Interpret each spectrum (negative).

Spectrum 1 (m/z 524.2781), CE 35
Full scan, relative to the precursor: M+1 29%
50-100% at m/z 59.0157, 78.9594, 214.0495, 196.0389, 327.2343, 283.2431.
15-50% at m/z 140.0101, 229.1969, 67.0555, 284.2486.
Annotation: Level 3: LPE 22:6 | C27H44NO7P | [M-H]-. The chain is known only by its carbons and double bonds. Eluted at 1.1 min.
Annotated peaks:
  67.0555 C5H7-
  78.9594 O3P-
  196.0389 C5H11NO5P-
  214.0495 C5H13NO6P-
  229.1969 C17H25-
  283.2431 C21H31-
  327.2343 C22H31O2-

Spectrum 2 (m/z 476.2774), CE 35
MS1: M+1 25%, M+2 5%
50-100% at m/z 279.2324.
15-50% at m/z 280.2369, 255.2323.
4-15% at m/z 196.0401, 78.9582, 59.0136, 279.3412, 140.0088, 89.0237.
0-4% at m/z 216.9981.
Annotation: Likely formula C23H44NO7P ([M-H]-, ion C23H43NO7P-). Likely class: Glycerophospholipids. Eluted at 1.2 min.
Annotated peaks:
  59.0136 C2H3O2-
  78.9582 O3P-
  89.0237 C3H5O3-
  255.2323 C16H31O2-
  279.2324 C18H31O2-

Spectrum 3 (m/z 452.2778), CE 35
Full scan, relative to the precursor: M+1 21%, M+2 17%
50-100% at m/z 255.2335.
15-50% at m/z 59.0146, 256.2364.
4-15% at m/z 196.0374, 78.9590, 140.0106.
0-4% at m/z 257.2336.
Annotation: Level 3: LPE 16:0 | C21H44NO7P | [M-H]-. The spectrum gives chain length, not branching or attachment site. Eluted at 1.3 min.
Annotated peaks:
  59.0146 C2H3O2-
  78.9590 O3P-
  196.0374 C5H11NO5P-
  255.2335 C16H31O2-

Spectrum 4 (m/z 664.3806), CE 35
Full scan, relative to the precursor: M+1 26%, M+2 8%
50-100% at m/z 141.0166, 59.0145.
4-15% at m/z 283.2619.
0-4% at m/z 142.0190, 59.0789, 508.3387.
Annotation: Formula C39H48FN7O2 ([M-H]-), rings plus double bonds: 19. No structure assigned. Eluted at 1.8 min.
Annotated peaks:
  59.0145 C2H3O2-
  283.2619 C14H31N6-

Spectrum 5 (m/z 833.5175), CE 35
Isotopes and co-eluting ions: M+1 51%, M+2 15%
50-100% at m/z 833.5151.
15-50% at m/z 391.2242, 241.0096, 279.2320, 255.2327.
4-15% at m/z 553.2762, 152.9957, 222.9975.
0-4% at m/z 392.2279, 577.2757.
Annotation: Ion formula C43H78O13P-; adduct and structure open. Likely class: Glycerophospholipids. Eluted at 4.1 min.
Annotated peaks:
  152.9957 C3H6O5P-
  255.2327 C16H31O2-
  279.2320 C18H31O2-
  391.2242 C19H36O6P-
  553.2762 C25H46O11P-
  577.2757 C27H46O11P-
  833.5151 C43H78O13P- (precursor)

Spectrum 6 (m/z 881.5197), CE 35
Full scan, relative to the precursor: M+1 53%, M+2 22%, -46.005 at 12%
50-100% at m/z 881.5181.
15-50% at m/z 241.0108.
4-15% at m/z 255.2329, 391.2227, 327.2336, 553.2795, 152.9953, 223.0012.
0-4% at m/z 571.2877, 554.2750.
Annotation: [M-H]- of PI 16:0_22:6, C47H79O13P (rule-based lipid annotation). Eluted at 4.2 min.
Annotated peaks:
  152.9953 C3H6O5P-
  223.0012 C6H8O7P-
  241.0108 C6H10O8P-
  255.2329 C16H31O2-
  327.2336 C22H31O2-
  553.2795 C25H46O11P-
  571.2877 C25H48O12P-
  881.5181 C47H78O13P- (precursor)

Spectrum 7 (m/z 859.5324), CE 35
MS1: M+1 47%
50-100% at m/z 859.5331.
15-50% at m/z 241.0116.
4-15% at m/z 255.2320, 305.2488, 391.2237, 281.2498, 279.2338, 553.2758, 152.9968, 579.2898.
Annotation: phosphatidylinositol; PI 36:3; C45H81O13P; [M-H]-. Eluted at 4.3 min.
Annotated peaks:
  241.0116 C6H10O8P-
  255.2320 C16H31O2-
  279.2338 C18H31O2-
  281.2498 C18H33O2-
  305.2488 C20H33O2-
  391.2237 C19H36O6P-
  553.2758 C25H46O11P-
  859.5331 C45H80O13P- (precursor)

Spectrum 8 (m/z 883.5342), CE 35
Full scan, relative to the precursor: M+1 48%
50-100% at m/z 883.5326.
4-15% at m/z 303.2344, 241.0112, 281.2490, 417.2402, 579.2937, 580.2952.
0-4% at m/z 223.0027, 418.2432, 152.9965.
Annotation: PI 18:1_20:4, C47H81O13P, [M-H]-; phosphatidylinositol by its class-specific fragments. Eluted at 4.3 min.
Annotated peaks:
  152.9965 C3H6O5P-
  241.0112 C6H10O8P-
  281.2490 C18H33O2-
  417.2402 C21H38O6P-
  579.2937 C27H48O11P-
  883.5326 C47H80O13P- (precursor)

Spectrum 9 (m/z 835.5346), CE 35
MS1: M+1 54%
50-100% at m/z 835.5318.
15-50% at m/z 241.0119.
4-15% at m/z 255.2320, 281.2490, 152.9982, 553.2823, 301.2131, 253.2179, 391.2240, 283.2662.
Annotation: [M-H]- of PI 16:0_18:1, C43H81O13P (rule-based lipid annotation). Chain lengths come from the fragments; sn-positions and double-bond positions are open. Eluted at 4.4 min.
Annotated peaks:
  241.0119 C6H10O8P-
  253.2179 C16H29O2-
  255.2320 C16H31O2-
  281.2490 C18H33O2-
  391.2240 C19H36O6P-
  835.5318 C43H80O13P- (precursor)

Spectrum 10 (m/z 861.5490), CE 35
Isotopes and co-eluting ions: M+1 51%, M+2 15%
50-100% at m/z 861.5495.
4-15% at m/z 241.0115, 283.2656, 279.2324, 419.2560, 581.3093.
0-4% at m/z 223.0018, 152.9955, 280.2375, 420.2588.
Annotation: Head-group and chain ions give phosphatidylinositol: PI 18:0_18:2, C45H83O13P, [M-H]-. Eluted at 4.6 min.
Annotated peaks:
  152.9955 C3H6O5P-
  223.0018 C6H8O7P-
  241.0115 C6H10O8P-
  279.2324 C18H31O2-
  419.2560 C21H40O6P-
  581.3093 C27H50O11P-
  861.5495 C45H82O13P- (precursor)

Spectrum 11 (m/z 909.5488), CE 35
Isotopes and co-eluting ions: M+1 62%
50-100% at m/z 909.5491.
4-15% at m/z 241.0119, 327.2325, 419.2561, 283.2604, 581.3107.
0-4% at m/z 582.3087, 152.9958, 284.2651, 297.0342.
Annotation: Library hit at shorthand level: PI 40:6 | C49H83O13P | [M-H]-. Sum composition; the individual chains are not resolved. Class: phosphatidylinositol. Eluted at 4.7 min.
Annotated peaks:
  152.9958 C3H6O5P-
  241.0119 C6H10O8P-
  327.2325 C22H31O2-
  419.2561 C21H40O6P-
  581.3107 C27H50O11P-
  909.5491 C49H82O13P- (precursor)

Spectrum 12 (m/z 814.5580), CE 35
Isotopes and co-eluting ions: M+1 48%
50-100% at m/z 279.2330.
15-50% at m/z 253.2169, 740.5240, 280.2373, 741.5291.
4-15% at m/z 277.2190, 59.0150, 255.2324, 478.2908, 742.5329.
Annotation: phosphatidylcholine; PC 16:1_18:2; C42H78NO8P; [M+CH3COO]-. Eluted at 4.8 min.
Annotated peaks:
  253.2169 C16H29O2-
  255.2324 C16H31O2-
  279.2330 C18H31O2-
  740.5240 C41H75NO8P- loss of C3H6O2

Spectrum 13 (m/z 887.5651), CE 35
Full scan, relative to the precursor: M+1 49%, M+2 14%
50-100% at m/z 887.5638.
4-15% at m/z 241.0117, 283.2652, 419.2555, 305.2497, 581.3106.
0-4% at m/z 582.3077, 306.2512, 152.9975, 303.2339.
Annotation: Level 3: PI 18:0_20:3 | C47H85O13P | [M-H]-. Chain lengths come from the fragments; sn-positions and double-bond positions are open. Eluted at 4.9 min.
Annotated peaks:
  241.0117 C6H10O8P-
  283.2652 C18H35O2-
  303.2339 C20H31O2-
  305.2497 C20H33O2-
  419.2555 C21H40O6P-
  581.3106 C27H50O11P-
  887.5638 C47H84O13P- (precursor)

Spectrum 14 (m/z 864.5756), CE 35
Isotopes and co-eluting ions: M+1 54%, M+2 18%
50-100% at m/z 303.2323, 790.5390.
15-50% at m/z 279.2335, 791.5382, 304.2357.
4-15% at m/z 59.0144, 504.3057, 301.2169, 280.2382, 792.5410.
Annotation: [M+CH3COO]- of PC 18:2_20:4, C46H80NO8P (rule-based lipid annotation). Eluted at 5.0 min.
Annotated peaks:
  59.0144 C2H3O2-
  279.2335 C18H31O2-
  301.2169 C20H29O2-
  303.2323 C20H31O2-
  790.5390 C45H77NO8P- loss of C3H6O2

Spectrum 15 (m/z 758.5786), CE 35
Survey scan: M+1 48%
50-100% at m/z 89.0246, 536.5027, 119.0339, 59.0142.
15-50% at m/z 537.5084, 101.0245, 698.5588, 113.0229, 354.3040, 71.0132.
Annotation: Ion formula C42H80NO10-; adduct and structure open. Eluted at 5.1 min.
Annotated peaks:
  59.0142 C2H3O2-
  71.0132 C3H3O2-
  89.0246 C3H5O3-
  101.0245 C4H5O3-
  536.5027 C34H66NO3-
  698.5588 C40H76NO8- loss of C2H4O2

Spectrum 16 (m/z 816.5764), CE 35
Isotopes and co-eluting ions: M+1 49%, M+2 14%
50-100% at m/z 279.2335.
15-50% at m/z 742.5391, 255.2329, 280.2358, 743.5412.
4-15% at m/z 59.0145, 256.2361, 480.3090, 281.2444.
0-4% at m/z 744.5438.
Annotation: Head-group and chain ions give phosphatidylcholine: PC 16:0_18:2, C42H80NO8P, [M+CH3COO]-. Eluted at 5.1 min.
Annotated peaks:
  59.0145 C2H3O2-
  255.2329 C16H31O2-
  279.2335 C18H31O2-
  480.3090 C23H47NO7P-
  742.5391 C41H77NO8P- loss of C3H6O2

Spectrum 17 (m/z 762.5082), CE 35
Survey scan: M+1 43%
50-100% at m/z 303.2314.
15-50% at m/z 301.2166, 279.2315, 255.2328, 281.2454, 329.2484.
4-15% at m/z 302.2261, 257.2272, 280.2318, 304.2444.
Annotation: phosphatidylethanolamine; PE 18:2_20:4; C43H74NO8P; [M-H]-. Chain lengths come from the fragments; sn-positions and double-bond positions are open. Eluted at 5.2 min.
Annotated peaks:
  255.2328 C16H31O2-
  257.2272 C19H29-
  301.2166 C20H29O2-
  303.2314 C20H31O2-
  329.2484 C22H33O2-

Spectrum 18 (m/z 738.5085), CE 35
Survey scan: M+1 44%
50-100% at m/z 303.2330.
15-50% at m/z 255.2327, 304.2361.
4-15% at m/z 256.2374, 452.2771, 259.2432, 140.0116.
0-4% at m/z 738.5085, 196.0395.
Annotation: Fragments are those of a phosphatidylethanolamine. Mass fits PE 16:0_20:4, C41H74NO8P, as [M-H]-. Eluted at 5.4 min.
Annotated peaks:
  140.0116 C2H7NO4P-
  255.2327 C16H31O2-
  259.2432 C19H31-
  303.2330 C20H31O2-
  452.2771 C21H43NO7P-
  738.5085 C41H73NO8P- (precursor)

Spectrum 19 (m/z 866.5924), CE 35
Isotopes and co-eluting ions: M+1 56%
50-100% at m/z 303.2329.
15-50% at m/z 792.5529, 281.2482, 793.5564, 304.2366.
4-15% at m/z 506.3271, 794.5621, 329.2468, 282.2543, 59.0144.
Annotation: Level 3: PC 18:1_20:4 | C46H82NO8P | [M+CH3COO]-. Chain lengths come from the fragments; sn-positions and double-bond positions are open. Eluted at 5.4 min.
Annotated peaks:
  59.0144 C2H3O2-
  281.2482 C18H33O2-
  303.2329 C20H31O2-
  506.3271 C25H49NO7P-
  792.5529 C45H79NO8P- loss of C3H6O2

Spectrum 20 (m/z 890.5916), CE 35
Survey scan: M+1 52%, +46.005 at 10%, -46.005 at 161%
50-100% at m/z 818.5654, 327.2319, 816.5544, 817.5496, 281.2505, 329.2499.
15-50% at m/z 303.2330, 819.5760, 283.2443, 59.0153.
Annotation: [M+CH3COO]- of PC 18:1_22:6, C48H82NO8P (rule-based lipid annotation). Double-bond positions are not determined. Eluted at 5.5 min.
Annotated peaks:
  283.2443 C21H31-
  303.2330 C20H31O2-
  329.2499 C22H33O2-
  816.5544 C47H79NO8P- loss of C3H6O2
  819.5760 C47H82NO8P-•

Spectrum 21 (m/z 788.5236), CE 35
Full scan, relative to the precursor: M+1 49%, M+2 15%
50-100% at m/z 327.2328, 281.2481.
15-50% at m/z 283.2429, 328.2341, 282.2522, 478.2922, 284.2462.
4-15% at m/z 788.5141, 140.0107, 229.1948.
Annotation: [M-H]- of PE 18:1_22:6, C45H76NO8P (rule-based lipid annotation). Eluted at 5.6 min.
Annotated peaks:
  140.0107 C6H4O4-•
  281.2481 C18H33O2-
  283.2429 C21H31-
  327.2328 C22H31O2-
  478.2922 C23H45NO7P-
  788.5141 C45H75NO8P- (precursor)

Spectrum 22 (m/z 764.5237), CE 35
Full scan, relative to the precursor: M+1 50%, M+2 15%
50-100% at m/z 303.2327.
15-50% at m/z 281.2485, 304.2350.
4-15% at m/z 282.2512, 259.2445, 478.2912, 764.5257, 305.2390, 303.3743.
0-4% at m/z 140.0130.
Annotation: phosphatidylethanolamine; PE 18:1_20:4; C43H76NO8P; [M-H]-. Double-bond positions are not determined. Eluted at 5.6 min.
Annotated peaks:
  281.2485 C18H33O2-
  303.2327 C20H31O2-
  764.5257 C43H75NO8P- (precursor)

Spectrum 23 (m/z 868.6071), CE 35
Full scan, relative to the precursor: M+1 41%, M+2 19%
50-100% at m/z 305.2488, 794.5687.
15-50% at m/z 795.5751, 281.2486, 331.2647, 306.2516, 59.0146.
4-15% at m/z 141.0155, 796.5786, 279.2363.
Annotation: Lipid: PC 18:1_20:3 (C46H84NO8P, [M+CH3COO]-). Eluted at 5.6 min.
Annotated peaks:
  59.0146 C2H3O2-
  281.2486 C18H33O2-
  305.2488 C20H33O2-
  331.2647 C22H35O2-
  794.5687 C45H81NO8P- loss of C3H6O2
  795.5751 C45H82NO8P-•

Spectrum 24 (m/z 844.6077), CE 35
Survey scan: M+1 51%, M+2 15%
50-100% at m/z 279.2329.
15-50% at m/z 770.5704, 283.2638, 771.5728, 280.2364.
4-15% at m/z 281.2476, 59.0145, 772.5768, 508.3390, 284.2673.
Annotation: Fragments are those of a phosphatidylcholine. Mass fits PC 36:2, C44H84NO8P, as [M+CH3COO]-. Eluted at 5.8 min.
Annotated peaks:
  59.0145 C2H3O2-
  279.2329 C18H31O2-
  281.2476 C18H33O2-
  283.2638 C18H35O2-
  508.3390 C25H51NO7P-
  770.5704 C43H81NO8P- loss of C3H6O2

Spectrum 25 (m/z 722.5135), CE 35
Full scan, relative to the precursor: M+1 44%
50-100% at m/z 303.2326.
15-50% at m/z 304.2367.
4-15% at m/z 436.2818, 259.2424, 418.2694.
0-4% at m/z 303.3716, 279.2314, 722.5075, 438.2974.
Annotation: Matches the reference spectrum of PE O-36:5: C41H74NO7P, ion [M-H]-. Class: ether phosphatidylethanolamine. Eluted at 5.8 min.
Annotated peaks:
  259.2424 C19H31-
  303.2326 C20H31O2-
  436.2818 C21H43NO6P-
  722.5075 C41H73NO7P- (precursor)

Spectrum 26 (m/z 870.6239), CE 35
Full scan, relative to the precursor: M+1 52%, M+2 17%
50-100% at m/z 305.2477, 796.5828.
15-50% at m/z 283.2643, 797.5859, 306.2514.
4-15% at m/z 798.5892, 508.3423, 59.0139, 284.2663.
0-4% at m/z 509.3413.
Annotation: Fragments are those of a phosphatidylcholine. Mass fits PC 18:0_20:3, C46H86NO8P, as [M+CH3COO]-. Chain lengths come from the fragments; sn-positions and double-bond positions are open. Eluted at 6.1 min.
Annotated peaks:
  59.0139 C2H3O2-
  283.2643 C18H35O2-
  305.2477 C20H33O2-
  508.3423 C25H51NO7P-
  796.5828 C45H83NO8P- loss of C3H6O2

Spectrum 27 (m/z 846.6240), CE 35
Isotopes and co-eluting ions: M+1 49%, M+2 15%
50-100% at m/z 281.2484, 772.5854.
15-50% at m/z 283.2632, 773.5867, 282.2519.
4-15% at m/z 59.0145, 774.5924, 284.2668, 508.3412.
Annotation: PC 18:0_18:1, C44H86NO8P, [M+CH3COO]-; phosphatidylcholine by its class-specific fragments. Eluted at 6.2 min.
Annotated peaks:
  59.0145 C2H3O2-
  281.2484 C18H33O2-
  283.2632 C18H35O2-
  508.3412 C25H51NO7P-
  772.5854 C43H83NO8P- loss of C3H6O2

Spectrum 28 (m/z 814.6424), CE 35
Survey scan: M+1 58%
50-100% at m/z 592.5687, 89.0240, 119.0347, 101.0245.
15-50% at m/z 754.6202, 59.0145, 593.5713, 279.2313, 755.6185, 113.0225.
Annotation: Ion formula C46H88NO10-; adduct and structure open. Eluted at 6.4 min.
Annotated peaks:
  59.0145 C2H3O2-
  89.0240 C3H5O3-
  101.0245 C4H5O3-
  119.0347 C4H7O4-
  592.5687 C38H74NO3-
  754.6202 C44H84NO8- loss of C2H4O2

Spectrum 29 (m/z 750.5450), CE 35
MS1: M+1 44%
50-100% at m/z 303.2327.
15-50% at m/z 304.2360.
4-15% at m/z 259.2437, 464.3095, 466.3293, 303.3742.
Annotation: Lipid PE O-38:5 (C43H78NO7P, [M-H]-), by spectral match. (ether phosphatidylethanolamine). Eluted at 6.5 min.
Annotated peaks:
  259.2437 C19H31-
  303.2327 C20H31O2-

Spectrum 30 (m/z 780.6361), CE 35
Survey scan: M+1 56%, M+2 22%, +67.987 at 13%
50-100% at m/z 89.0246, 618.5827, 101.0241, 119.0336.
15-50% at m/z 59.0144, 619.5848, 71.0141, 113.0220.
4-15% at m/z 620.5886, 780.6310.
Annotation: Likely formula C46H87NO8 ([M-H]-, ion C46H86NO8-). Likely class: Sphingolipids. Eluted at 6.5 min.
Annotated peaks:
  59.0144 C2H3O2-
  71.0141 C3H3O2-
  89.0246 C3H5O3-
  101.0241 C4H5O3-
  618.5827 C40H76NO3-
  619.5848 C44H75O-
  780.6310 C46H86NO8- (precursor)

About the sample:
Mass spectrometer: Agilent 6530 QTOF
Run type: pooled QC
Method: lipidomics, negative mode, reversed phase C18, Agilent 6530 QTOF
Sample: material: Blood (serum); sample source: Serum; chromatography: Reversed phase; Agilent ZORBAX Eclipse Plus C18 (50 x 2.1mm,1.8um)
Dataset: A multi-omic census reveals obesity-associated microRNA miR-let-7 as novel instigator of adipose mitochondrial dysfunction and of intergenerational metabolic decline.
